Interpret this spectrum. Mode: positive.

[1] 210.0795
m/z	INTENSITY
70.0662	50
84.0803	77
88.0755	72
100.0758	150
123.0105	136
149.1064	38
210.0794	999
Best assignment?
3[N-Morpholino]propane sulfonic acid, O=S(=O)(O)CCCN1CCOCC1; C7H15NO4S, [M+H]+. No standard was run. Elutes at 65 s.
Chance of each structure for C7H15NO4S [M+H]+: 3[N-Morpholino]propane sulfonic acid, O=S(=O)(O)CCCN1CCOCC1 (0.91) | none of these (0.09)
Peaks: 84.0803 = C5H10N+ | 88.0755 = C4H10NO+ (piece *N1CCOCC1) | 100.0758 = C5H10NO+ methylene-morpholinium | 123.0105 = C3H7O3S+ (loss of C4H9NO) | 210.0794 = precursor

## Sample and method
MS platform: impact II
Run type: blank
Method: positive mode, impact II
Project: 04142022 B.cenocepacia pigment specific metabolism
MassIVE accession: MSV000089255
